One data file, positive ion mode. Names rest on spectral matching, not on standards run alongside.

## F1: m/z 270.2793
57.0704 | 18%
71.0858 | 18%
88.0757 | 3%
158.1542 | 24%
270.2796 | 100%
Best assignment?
Likely formula C17H35NO ([M+H]+, ion C17H36NO+). Estimated probability 0.97. Retention 6.3 min.
Fragment ions: 57.0704: C4H9+; 71.0858: C5H11+; 88.0757: C4H10NO+; 158.1542: C9H20NO+; 270.2796: precursor
Ranked candidates for C17H35NO [M+H]+: N,N-bis(2-ethylhexyl)formamide, CCCCC(CC)CN(C=O)CC(CC)CCCC, p=28%; N,N-dioctylformamide, CCCCCCCCN(C=O)CCCCCCCC, p=6%; N-octylnonanamide, CCCCCCCCNC(=O)CCCCCCCC, p=4%; something else, p=62%

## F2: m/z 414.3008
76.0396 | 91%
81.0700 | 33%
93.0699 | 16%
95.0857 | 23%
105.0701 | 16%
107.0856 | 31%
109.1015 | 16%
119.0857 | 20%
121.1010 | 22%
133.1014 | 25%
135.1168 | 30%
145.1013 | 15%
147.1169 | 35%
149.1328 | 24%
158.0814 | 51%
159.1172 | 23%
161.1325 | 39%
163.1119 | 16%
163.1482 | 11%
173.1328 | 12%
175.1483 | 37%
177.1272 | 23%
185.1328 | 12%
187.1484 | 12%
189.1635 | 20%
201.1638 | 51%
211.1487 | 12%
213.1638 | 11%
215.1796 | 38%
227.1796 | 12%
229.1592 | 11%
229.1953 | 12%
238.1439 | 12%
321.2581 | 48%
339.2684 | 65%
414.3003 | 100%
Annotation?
Neutral formula C26H43NO5 ([M+H-2H2O]+); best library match Glycoursodeoxycholic acid, SMILES CC(CCC(=O)NCC(=O)O)C1CCC2C3C(O)CC4CC(O)CCC4(C)C3CCC12C. Compound class: Steroids and steroid derivatives. Retention 3.1 min.
Fragment ions: 76.0396: C2H6NO2+; 81.0700: C6H9+; 93.0699: C7H9+; 95.0857: C7H11+; 105.0701: C8H9+; 107.0856: C8H11+; 109.1015: C8H13+; 119.0857: C9H11+; 121.1010: C9H13+; 133.1014: C10H13+; 135.1168: C10H15+; 145.1013: C11H13+; 147.1169: C11H15+; 149.1328: C11H17+; 158.0814: C7H12NO3+ (piece *C(C)CCC(=O)NCC(=O)O); 159.1172: C12H15+; 161.1325: C12H17+; 163.1119: C11H15O+; 163.1482: C12H19+; 173.1328: C13H17+; 175.1483: C13H19+; 177.1272: C12H17O+; 185.1328: C14H17+; 187.1484: C14H19+; 189.1635: C14H21+; 201.1638: C15H21+; 211.1487: C16H19+; 213.1638: C16H21+; 215.1796: C16H23+; 227.1796: C17H23+; 229.1592: C16H21O+; 229.1953: C17H25+; 238.1439: C13H20NO3+; 321.2581: C24H33+ loss of C2H7NO3; 339.2684: C24H35O+ loss of C2H5NO2; 414.3003: precursor

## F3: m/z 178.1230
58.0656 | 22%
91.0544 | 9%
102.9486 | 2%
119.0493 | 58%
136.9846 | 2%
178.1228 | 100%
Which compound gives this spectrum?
Ion formula C11H16NO+; adduct and structure open. Estimated probability 1.00. Retention 0.3 min.
Fragment ions: 58.0656: C3H8N+; 91.0544: C7H7+ loss of C4H9NO; 119.0493: C8H7O+ loss of C3H9N; 178.1228: precursor
Ranked candidates for C11H16NO [M]+: (3-formylphenyl)methyl-trimethylazanium, C[N+](C)(C)Cc1cccc(C=O)c1, p=18%; (2-formylphenyl)methyl-trimethylazanium, C[N+](C)(C)Cc1ccccc1C=O, p=18%; trimethyl(phenacyl)azanium, C[N+](C)(C)CC(=O)c1ccccc1, p=16%; (4-formylphenyl)methyl-trimethylazanium, C[N+](C)(C)Cc1ccc(C=O)cc1, p=4%; something else, p=44%

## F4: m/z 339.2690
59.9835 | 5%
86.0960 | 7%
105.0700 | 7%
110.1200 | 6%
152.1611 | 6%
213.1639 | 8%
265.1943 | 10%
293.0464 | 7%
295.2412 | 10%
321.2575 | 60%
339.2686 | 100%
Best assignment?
Precursor ion composition C24H35O+; no structure assigned. Retention 4.5 min.
Fragment ions: 105.0700: C8H9+; 213.1639: C16H21+; 265.1943: C20H25+ loss of C4H10O; 295.2412: C22H31+ loss of C2H4O; 321.2575: C24H33+ loss of H2O; 339.2686: precursor

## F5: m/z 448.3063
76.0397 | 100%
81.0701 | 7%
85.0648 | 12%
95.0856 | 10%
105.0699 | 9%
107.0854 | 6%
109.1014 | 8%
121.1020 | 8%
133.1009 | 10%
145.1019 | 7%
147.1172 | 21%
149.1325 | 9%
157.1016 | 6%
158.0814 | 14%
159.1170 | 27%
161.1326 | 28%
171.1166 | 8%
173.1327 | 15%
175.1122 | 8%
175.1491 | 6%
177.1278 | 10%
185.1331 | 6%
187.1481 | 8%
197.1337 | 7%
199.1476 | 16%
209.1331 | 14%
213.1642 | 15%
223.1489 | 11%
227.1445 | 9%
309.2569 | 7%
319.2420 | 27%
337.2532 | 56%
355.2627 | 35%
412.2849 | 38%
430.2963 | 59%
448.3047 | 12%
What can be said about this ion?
Likely formula C26H41NO5 ([M+H]+, ion C26H42NO5+). Likely class: Steroids and steroid derivatives. Estimated probability 0.97. Retention 2.9 min.
Fragment ions: 76.0397: C2H6NO2+; 81.0701: C6H9+; 85.0648: C5H9O+; 95.0856: C7H11+; 105.0699: C8H9+; 107.0854: C8H11+; 109.1014: C8H13+; 121.1020: C9H13+; 133.1009: C10H13+; 145.1019: C11H13+; 147.1172: C11H15+; 149.1325: C11H17+; 157.1016: C12H13+; 158.0814: C7H12NO3+; 159.1170: C12H15+; 161.1326: C12H17+; 171.1166: C13H15+; 173.1327: C13H17+; 175.1122: C12H15O+; 175.1491: C13H19+; 177.1278: C12H17O+; 185.1331: C14H17+; 187.1481: C14H19+; 197.1337: C15H17+; 199.1476: C15H19+; 209.1331: C16H17+; 213.1642: C16H21+; 223.1489: C17H19+; 227.1445: C16H19O+; 309.2569: C23H33+; 319.2420: C24H31+; 337.2532: C24H33O+; 355.2627: C24H35O2+ loss of C2H7NO3; 412.2849: C26H38NO3+ loss of 2 H2O; 430.2963: C26H40NO4+ loss of H2O; 448.3047: precursor
Ranked candidates for C26H41NO5 [M+H]+: 7-oxo-glycolithocholate, CC(CCC(=O)NCC(=O)O)C1CCC2C3C(=O)CC4CC(O)CCC4(C)C3CCC12C, p=18%; CC(CCC(=O)NCC(=O)O)C1CCC2C3CC(=O)C4CC(O)CCC4(C)C3CCC12C (in silico), p=3%; something else, p=79%

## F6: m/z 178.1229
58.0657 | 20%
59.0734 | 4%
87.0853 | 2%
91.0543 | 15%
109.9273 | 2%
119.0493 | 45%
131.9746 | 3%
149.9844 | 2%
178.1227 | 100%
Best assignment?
Ion formula C11H16NO+; adduct and structure open. Estimated probability 1.00. Retention 1.7 min.
Fragment ions: 58.0657: C3H8N+; 91.0543: C7H7+ loss of C4H9NO; 119.0493: C8H7O+ loss of C3H9N; 178.1227: precursor
Ranked candidates for C11H16NO [M]+: (3-formylphenyl)methyl-trimethylazanium, C[N+](C)(C)Cc1cccc(C=O)c1, p=20%; (2-formylphenyl)methyl-trimethylazanium, C[N+](C)(C)Cc1ccccc1C=O, p=20%; trimethyl(phenacyl)azanium, C[N+](C)(C)CC(=O)c1ccccc1, p=16%; (4-formylphenyl)methyl-trimethylazanium, C[N+](C)(C)Cc1ccc(C=O)cc1, p=4%; something else, p=40%

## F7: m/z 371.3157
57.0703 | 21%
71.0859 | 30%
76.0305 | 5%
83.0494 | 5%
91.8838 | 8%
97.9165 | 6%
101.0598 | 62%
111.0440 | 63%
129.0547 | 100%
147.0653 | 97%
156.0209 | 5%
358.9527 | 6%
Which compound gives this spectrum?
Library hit: Di(2-ethylhexyl) adipate; C22H42O4; [M+H]+; CCCCC(CC)COC(=O)CCCCC(=O)OCC(CC)CCCC. Retention 6.6 min.
Fragment ions: 57.0703: C4H9+ (piece *CCCC); 71.0859: C5H11+; 83.0494: C5H7O+; 101.0598: C5H9O2+; 111.0440: C6H7O2+; 129.0547: C6H9O3+; 147.0653: C6H11O4+

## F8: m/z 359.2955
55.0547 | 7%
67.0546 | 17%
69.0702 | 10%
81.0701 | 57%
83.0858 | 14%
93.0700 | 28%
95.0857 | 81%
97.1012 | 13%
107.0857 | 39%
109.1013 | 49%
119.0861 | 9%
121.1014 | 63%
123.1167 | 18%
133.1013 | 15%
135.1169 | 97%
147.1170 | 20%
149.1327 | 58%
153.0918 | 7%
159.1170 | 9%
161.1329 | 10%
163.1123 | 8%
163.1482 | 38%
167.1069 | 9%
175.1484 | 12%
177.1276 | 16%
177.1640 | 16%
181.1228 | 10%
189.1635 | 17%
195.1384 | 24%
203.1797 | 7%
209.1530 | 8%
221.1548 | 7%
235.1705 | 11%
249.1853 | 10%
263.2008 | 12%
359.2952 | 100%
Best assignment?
Putatively Lithocholic acid (C24H40O3, [M+H-H2O]+): CC(CCC(=O)O)C1CCC2C3CCC4CC(O)CCC4(C)C3CCC12C. Retention 5.8 min.
Fragment ions: 55.0547: C4H7+; 67.0546: C5H7+; 69.0702: C5H9+; 81.0701: C6H9+; 83.0858: C6H11+; 93.0700: C7H9+; 95.0857: C7H11+; 97.1012: C7H13+; 107.0857: C8H11+; 109.1013: C8H13+; 119.0861: C9H11+; 121.1014: C9H13+; 123.1167: C9H15+; 133.1013: C10H13+; 135.1169: C10H15+; 147.1170: C11H15+; 149.1327: C11H17+; 153.0918: C9H13O2+; 159.1170: C12H15+; 161.1329: C12H17+; 163.1123: C11H15O+; 163.1482: C12H19+; 167.1069: C10H15O2+; 175.1484: C13H19+; 177.1276: C12H17O+; 177.1640: C13H21+; 181.1228: C11H17O2+; 189.1635: C14H21+; 195.1384: C12H19O2+; 203.1797: C15H23+; 209.1530: C13H21O2+; 221.1548: C14H21O2+; 235.1705: C15H23O2+; 249.1853: C16H25O2+; 263.2008: C17H27O2+ loss of C7H12; 359.2952: precursor

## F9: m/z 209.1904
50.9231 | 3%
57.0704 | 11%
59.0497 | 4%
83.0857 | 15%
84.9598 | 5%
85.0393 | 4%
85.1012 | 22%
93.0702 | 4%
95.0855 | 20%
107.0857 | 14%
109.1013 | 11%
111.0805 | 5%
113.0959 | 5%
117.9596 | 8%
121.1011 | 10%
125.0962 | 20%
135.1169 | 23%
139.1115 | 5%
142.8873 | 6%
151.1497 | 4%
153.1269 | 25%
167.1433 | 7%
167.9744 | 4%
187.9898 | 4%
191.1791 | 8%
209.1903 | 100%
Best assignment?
Ion formula C14H25O+; adduct and structure open. Estimated probability 1.00. Retention 4.1 min.
Fragment ions: 57.0704: C4H9+; 59.0497: C3H7O+; 83.0857: C6H11+; 85.1012: C6H13+; 93.0702: C7H9+; 95.0855: C7H11+; 107.0857: C8H11+; 109.1013: C8H13+; 111.0805: C7H11O+ loss of C7H14; 113.0959: C7H13O+ loss of C7H12; 121.1011: C9H13+ loss of C5H12O; 125.0962: C8H13O+ loss of C6H12; 135.1169: C10H15+ loss of C4H10O; 139.1115: C9H15O+ loss of C5H10; 153.1269: C10H17O+ loss of C4H8; 167.1433: C11H19O+ loss of C3H6; 191.1791: C14H23+ loss of H2O; 209.1903: precursor

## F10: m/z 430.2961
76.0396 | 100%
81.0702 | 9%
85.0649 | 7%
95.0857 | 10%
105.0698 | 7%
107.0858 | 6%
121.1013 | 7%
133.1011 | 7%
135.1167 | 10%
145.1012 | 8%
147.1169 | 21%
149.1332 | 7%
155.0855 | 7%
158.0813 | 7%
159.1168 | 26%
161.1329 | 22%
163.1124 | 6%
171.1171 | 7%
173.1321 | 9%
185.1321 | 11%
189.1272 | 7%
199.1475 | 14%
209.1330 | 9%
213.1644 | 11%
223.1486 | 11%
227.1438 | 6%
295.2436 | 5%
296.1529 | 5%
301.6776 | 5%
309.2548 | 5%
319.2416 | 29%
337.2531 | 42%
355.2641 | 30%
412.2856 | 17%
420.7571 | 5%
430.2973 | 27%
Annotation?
Ion formula C26H40NO4+; adduct and structure open. Estimated probability 1.00. Retention 2.8 min.
Fragment ions: 76.0396: C2H6NO2+; 81.0702: C6H9+; 85.0649: C5H9O+; 95.0857: C7H11+; 105.0698: C8H9+; 107.0858: C8H11+; 121.1013: C9H13+; 133.1011: C10H13+; 135.1167: C10H15+; 145.1012: C11H13+; 147.1169: C11H15+; 149.1332: C11H17+; 155.0855: C12H11+; 158.0813: C7H12NO3+; 159.1168: C12H15+; 161.1329: C12H17+; 163.1124: C11H15O+; 171.1171: C13H15+; 173.1321: C13H17+; 185.1321: C14H17+; 189.1272: C13H17O+; 199.1475: C15H19+; 209.1330: C16H17+; 213.1644: C16H21+; 223.1486: C17H19+; 227.1438: C16H19O+; 295.2436: C22H31+; 319.2416: C24H31+; 337.2531: C24H33O+ loss of C2H7NO3; 355.2641: C24H35O2+ loss of C2H5NO2; 412.2856: C26H38NO3+ loss of H2O; 430.2973: precursor

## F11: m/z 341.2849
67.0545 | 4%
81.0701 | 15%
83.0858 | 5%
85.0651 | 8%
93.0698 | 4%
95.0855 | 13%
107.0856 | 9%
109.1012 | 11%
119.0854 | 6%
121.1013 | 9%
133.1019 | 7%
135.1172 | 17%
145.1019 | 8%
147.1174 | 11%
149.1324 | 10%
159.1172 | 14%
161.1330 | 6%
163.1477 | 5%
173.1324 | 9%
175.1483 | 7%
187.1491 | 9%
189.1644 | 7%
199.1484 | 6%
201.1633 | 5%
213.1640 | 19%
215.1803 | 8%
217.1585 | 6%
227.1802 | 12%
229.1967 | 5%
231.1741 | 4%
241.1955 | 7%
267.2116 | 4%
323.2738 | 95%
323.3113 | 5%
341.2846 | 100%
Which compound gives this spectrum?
Ion formula C24H37O+; adduct and structure open. Likely class: Steroids and steroid derivatives. Estimated probability 1.00. Retention 5.8 min.
Fragment ions: 67.0545: C5H7+; 81.0701: C6H9+; 83.0858: C6H11+; 85.0651: C5H9O+; 93.0698: C7H9+; 95.0855: C7H11+; 107.0856: C8H11+; 109.1012: C8H13+; 119.0854: C9H11+; 121.1013: C9H13+; 133.1019: C10H13+; 135.1172: C10H15+; 145.1019: C11H13+; 147.1174: C11H15+; 149.1324: C11H17+; 159.1172: C12H15+; 161.1330: C12H17+; 163.1477: C12H19+; 173.1324: C13H17+; 175.1483: C13H19+; 187.1491: C14H19+; 189.1644: C14H21+; 199.1484: C15H19+; 201.1633: C15H21+; 213.1640: C16H21+; 215.1803: C16H23+; 217.1585: C15H21O+; 227.1802: C17H23+; 231.1741: C16H23O+; 241.1955: C18H25+; 267.2116: C20H27+ loss of C4H10O; 323.2738: C24H35+ loss of H2O; 341.2846: precursor
Ranked candidates: CC(CCC=O)C1CCC2C3CCC4CC(O)CCC4(C)C3=CCC12C as [M+H-H2O]+, p=4%; CC(=O)CCCC1CCC2C3CC=C4CC(O)CCC4(C)C3CCC12C as [M+H-H2O]+, p=3%; Lithocholic acid, CC(CCC(=O)O)C1CCC2C3CCC4CC(O)CCC4(C)C3CCC12C as [M+H-2H2O]+, p=3%; something else, p=90%

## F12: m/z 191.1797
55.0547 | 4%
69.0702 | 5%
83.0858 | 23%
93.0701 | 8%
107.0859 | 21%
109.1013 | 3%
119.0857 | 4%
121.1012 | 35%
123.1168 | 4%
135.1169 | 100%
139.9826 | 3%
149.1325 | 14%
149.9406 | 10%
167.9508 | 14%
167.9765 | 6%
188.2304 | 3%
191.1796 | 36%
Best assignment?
Ion formula C14H23+; adduct and structure open. Estimated probability 1.00. Retention 4.1 min.
Fragment ions: 55.0547: C4H7+; 69.0702: C5H9+; 83.0858: C6H11+; 93.0701: C7H9+ loss of C7H14; 107.0859: C8H11+ loss of C6H12; 119.0857: C9H11+ loss of C5H12; 121.1012: C9H13+ loss of C5H10; 135.1169: C10H15+ loss of C4H8; 149.1325: C11H17+ loss of C3H6; 191.1796: precursor

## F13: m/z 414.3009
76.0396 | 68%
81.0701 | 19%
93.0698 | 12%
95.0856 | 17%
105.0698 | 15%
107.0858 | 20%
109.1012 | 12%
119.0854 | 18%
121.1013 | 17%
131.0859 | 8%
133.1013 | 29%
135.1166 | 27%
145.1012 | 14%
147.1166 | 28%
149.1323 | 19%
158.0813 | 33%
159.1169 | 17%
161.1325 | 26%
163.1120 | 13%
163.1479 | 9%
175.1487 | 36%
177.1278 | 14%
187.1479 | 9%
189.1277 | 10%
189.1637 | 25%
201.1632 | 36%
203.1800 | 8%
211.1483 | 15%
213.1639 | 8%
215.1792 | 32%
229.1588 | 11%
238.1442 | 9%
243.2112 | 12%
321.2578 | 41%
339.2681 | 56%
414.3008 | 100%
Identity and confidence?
C26H43NO5, seen as [M+H-2H2O]+. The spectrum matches Glycoursodeoxycholic acid, CC(CCC(=O)NCC(=O)O)C1CCC2C3C(O)CC4CC(O)CCC4(C)C3CCC12C (MSI level 2). Class: Lipids and lipid-like molecules > Steroids and steroid derivatives. Retention 3.7 min.
Fragment ions: 76.0396: C2H6NO2+; 81.0701: C6H9+; 93.0698: C7H9+; 95.0856: C7H11+; 105.0698: C8H9+; 107.0858: C8H11+; 109.1012: C8H13+; 119.0854: C9H11+; 121.1013: C9H13+; 131.0859: C10H11+; 133.1013: C10H13+; 135.1166: C10H15+; 145.1012: C11H13+; 147.1166: C11H15+; 149.1323: C11H17+; 158.0813: C7H12NO3+ (piece *C(C)CCC(=O)NCC(=O)O); 159.1169: C12H15+; 161.1325: C12H17+; 163.1120: C11H15O+; 163.1479: C12H19+; 175.1487: C13H19+; 177.1278: C12H17O+; 187.1479: C14H19+; 189.1277: C13H17O+; 189.1637: C14H21+; 201.1632: C15H21+; 203.1800: C15H23+; 211.1483: C16H19+; 213.1639: C16H21+; 215.1792: C16H23+; 229.1588: C16H21O+; 238.1442: C13H20NO3+; 243.2112: C18H27+; 321.2578: C24H33+ loss of C2H7NO3; 339.2681: C24H35O+ loss of C2H5NO2; 414.3008: precursor

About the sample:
Acquired on: Q Exactive
Study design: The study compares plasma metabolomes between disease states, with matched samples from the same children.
Run details: run type: standard; method: C18 reverse phase, positive mode, Q Exactive; extract: methanol-water 1:1; material: standard mix of compounds
Study: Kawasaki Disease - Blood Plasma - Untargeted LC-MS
